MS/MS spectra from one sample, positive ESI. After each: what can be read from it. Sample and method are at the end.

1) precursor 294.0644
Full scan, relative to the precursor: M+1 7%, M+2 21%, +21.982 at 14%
big peaks (33-100%): 248.0587 [C9H14NO5S+ loss of CH2O2]; 86.0969 [C5H12N+]; 188.0380 [C7H10NO3S+]; 122.0271 [C3H8NO2S+]; 72.0808 [C4H10N+]; 70.0652 [C4H8N+]; 84.0813 [C5H10N+]; 146.0273 [C5H8NO2S+]
mid-size peaks (8-33%): 118.0323 [C4H8NOS+]; 164.0374 [C5H10NO3S+]; 276.0519; 276.1341; 234.0434 [C8H12NO5S+ loss of C2H4O2]; 76.0217 [C2H6NS+]; 152.0570; 185.1653; 170.0273 [C7H8NO2S+]; 163.0064 [C5H7O4S+]; 206.0486 [C7H12NO4S+ loss of C3H4O3]; 175.1193; 113.0234 [C5H5O3+]; 116.0703 [C5H10NO2+]; 85.0289 [C4H5O2+]; 252.0520; 84.0449 [C4H6NO+]; 252.9746; 216.0325 [C8H10NO4S+ loss of C2H6O3]; 187.1440
ID: Likely formula C10H15NO7S ([M+H]+, ion C10H16NO7S+). Likely class: Carboxylic acids and derivatives. Estimated probability 0.99. It comes off at 3.1 min. CE 30.

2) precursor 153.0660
big peaks (33-100%): 139.0503 [C6H7N2O2+ loss of CH2]
mid-size peaks (8-33%): 121.0396 [C6H5N2O+ loss of CH4O]; 111.0552 [C5H7N2O+ loss of C2H2O]
small peaks (0-8%): 153.0659 [precursor]; 130.0166; 93.0450; 95.0492; 125.0601; 107.0492
ID: Composition C7H9N2O2+; not identified further. Estimated probability 1.00. It comes off at 3.1 min. CE 30.

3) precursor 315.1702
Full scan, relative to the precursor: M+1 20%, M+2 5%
big peaks (33-100%): 315.1703 [precursor]; 84.0812 [C5H10N+]; 186.0915 [C12H12NO+]
mid-size peaks (8-33%): 130.0864 [C6H12NO2+]; 270.1491 [C17H20NO2+ loss of CH3NO]
small peaks (0-8%): 70.0652 [C4H8N+]; 86.0968 [C5H12N+]; 72.0806; 85.0651; 129.1022; 56.0497; 84.0443; 147.1127; 279.1332; 306.8657; 270.2016
ID: Composition C18H23N2O3+; not identified further. Estimated probability 0.98. It comes off at 3.1 min. CE 30.

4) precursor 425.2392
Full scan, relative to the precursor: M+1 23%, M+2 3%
big peaks (33-100%): 425.2391 [precursor]
mid-size peaks (8-33%): 362.2072 [C19H28N3O4+ loss of CH5NO2]
small peaks (0-8%): 318.2176 [C18H28N3O2+]; 380.2181 [C19H30N3O5+ loss of CH3NO]; 383.2285 [C18H31N4O5+ loss of C2H2O]; 191.1180 [C11H15N2O+]; 320.1968 [C17H26N3O3+]; 381.2491 [C19H33N4O4+ loss of CO2]; 84.0812 [C5H10N+]; 338.2064; 254.1502; 408.2133; 210.1604; 110.0962; 86.0965; 337.2225; 130.0862; 337.2601; 316.2024; 128.1068
ID: Composition C20H33N4O6+; not identified further. Estimated probability 0.99. It comes off at 3.1 min. CE 30.

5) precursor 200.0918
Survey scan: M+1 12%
big peaks (33-100%): 200.0918 [precursor]; 140.0707 [C7H10NO2+ loss of C2H4O2]; 182.0813 [C9H12NO3+ loss of H2O]
mid-size peaks (8-33%): 154.0863 [C8H12NO2+ loss of CH2O2]; 136.0758 [C8H10NO+ loss of CH2O2 + H2O]; 122.0600 [C7H8NO+ loss of C2H6O3]
small peaks (0-8%): 130.9665; 164.0707 [C9H10NO2+ loss of 2 H2O]; 176.9594; 148.9770; 158.9484; 139.0753 [C8H11O2+ loss of CH3NO2]; 108.0805 [C7H10N+ loss of C2H4O4]; 128.9506; 138.0914 [C8H12NO+ loss of CH2O3]; 110.0600; 128.0707; 84.0809; 93.0702; 112.0754; 86.0969; 165.0549; 114.9715; 146.9616; 69.0698; 137.0598; 112.0387; 94.0652
ID: Composition C9H14NO4+; not identified further. Estimated probability 0.99. It comes off at 3.1 min. CE 30.
Possible structures for C9H13NO4 [M+H]+ (probability): 2-(4-acetyl-5-methyl-2-oxopyrrolidin-3-yl)acetic acid, CC(=O)C1C(C)NC(=O)C1CC(=O)O, p=12% | something else, p=88%

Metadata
Instrument: Thermo Q Exactive Orbitrap
Run type: pooled QC
Sample: chromatography: Reversed phase; Thermo Hypersil GOLD aQ (100 x 2.1mm,1.9um); material: Feces
Dataset: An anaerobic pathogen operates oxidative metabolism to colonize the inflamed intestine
